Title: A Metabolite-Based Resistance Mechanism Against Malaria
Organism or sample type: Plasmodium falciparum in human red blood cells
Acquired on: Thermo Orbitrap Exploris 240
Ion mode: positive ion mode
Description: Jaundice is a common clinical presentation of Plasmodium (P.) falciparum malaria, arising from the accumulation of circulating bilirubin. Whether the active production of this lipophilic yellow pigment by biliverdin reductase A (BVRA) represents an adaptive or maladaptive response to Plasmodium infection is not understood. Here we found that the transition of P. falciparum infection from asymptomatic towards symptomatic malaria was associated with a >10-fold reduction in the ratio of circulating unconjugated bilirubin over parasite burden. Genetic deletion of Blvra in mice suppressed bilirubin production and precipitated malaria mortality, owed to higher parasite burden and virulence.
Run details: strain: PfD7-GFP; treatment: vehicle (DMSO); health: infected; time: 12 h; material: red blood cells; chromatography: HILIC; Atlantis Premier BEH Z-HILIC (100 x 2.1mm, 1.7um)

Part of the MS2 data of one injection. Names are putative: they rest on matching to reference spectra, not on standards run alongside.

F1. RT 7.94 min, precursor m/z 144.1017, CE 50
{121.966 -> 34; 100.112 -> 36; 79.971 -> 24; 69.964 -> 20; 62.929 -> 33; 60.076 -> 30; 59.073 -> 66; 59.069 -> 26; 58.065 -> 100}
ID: Composition C7H14NO2+; not identified further. Estimated probability 0.99.
Peaks:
  m/z 100.112 C6H14N+ loss of CO2
  m/z 58.065 C3H8N+ loss of C4H6O2

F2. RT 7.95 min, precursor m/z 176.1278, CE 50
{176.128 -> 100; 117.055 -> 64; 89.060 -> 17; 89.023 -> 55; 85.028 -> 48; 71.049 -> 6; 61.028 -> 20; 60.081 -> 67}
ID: Composition C8H18NO3+; not identified further. Estimated probability 1.00.
Peaks:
  m/z 176.128 C8H18NO3+ (precursor)
  m/z 117.055 C5H9O3+ loss of C3H9N
  m/z 89.060 C4H9O2+ loss of C4H9NO
  m/z 89.023 C3H5O3+ loss of C5H13N
  m/z 85.028 C4H5O2+ loss of C4H13NO
  m/z 71.049 C4H7O+
  m/z 61.028 C2H5O2+
  m/z 60.081 C3H10N+

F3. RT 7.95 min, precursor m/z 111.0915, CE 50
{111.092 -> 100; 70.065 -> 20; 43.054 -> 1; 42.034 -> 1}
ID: Composition C6H11N2+; not identified further. Estimated probability 0.99.
Peaks:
  m/z 111.092 C6H11N2+ (precursor)
  m/z 70.065 C4H8N+ loss of C2H3N
  m/z 43.054 C3H7+ loss of C3H4N2
  m/z 42.034 C2H4N+ loss of C4H7N

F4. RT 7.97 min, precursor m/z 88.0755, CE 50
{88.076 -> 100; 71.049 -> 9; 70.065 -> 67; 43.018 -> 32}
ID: Composition C4H10NO+; not identified further. May be an in-source fragment. Estimated probability 1.00.
Peaks:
  m/z 88.076 C4H10NO+ (precursor)
  m/z 71.049 C4H7O+ loss of NH3
  m/z 70.065 C4H8N+ loss of H2O
  m/z 43.018 C2H3O+ loss of C2H7N

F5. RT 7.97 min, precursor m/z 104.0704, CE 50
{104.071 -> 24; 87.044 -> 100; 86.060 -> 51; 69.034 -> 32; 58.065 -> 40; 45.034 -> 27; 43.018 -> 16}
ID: Neutral formula C4H9NO2 ([M+H]+); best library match gamma-Aminobutyric acid, SMILES NCCCC(=O)O.
Peaks:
  m/z 104.071 C4H10NO2+ (precursor)
  m/z 87.044 C4H7O2+ loss of NH3
  m/z 86.060 C4H8NO+ loss of H2O
  m/z 69.034 C4H5O+ loss of H2O + NH3
  m/z 58.065 C3H8N+ loss of CH2O2
  m/z 45.034 C2H5O+ loss of C2H5NO
  m/z 43.018 C2H3O+ loss of C2H7NO

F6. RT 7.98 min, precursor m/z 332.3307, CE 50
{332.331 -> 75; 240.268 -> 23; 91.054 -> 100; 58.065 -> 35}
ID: Composition C23H42N+; not identified further. Class: Benzene and substituted derivatives. Estimated probability 1.00.
Peaks:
  m/z 332.331 C23H42N+ (precursor)
  m/z 240.268 C16H34N+ loss of C7H8
  m/z 91.054 C7H7+
  m/z 58.065 C3H8N+

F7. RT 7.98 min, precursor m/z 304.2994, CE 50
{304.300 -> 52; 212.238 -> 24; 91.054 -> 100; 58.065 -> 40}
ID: Composition C21H38N+; not identified further. Estimated probability 1.00.
Peaks:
  m/z 304.300 C21H38N+ (precursor)
  m/z 212.238 C14H30N+ loss of C7H8
  m/z 91.054 C7H7+
  m/z 58.065 C3H8N+

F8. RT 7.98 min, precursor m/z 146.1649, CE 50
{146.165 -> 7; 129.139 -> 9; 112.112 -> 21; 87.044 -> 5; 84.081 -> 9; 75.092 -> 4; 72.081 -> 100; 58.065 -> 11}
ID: spermidine, C7H19N3, [M+H]+, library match (level 2). SMILES NCCCCNCCCN No standard was run, so an isomer is possible.
Peaks:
  m/z 146.165 C7H20N3+ (precursor)
  m/z 129.139 C7H17N2+ loss of NH3
  m/z 75.092 C3H11N2+ loss of C4H9N
  m/z 72.081 C4H10N+ from *CCCCN
  m/z 58.065 C3H8N+ loss of C4H12N2
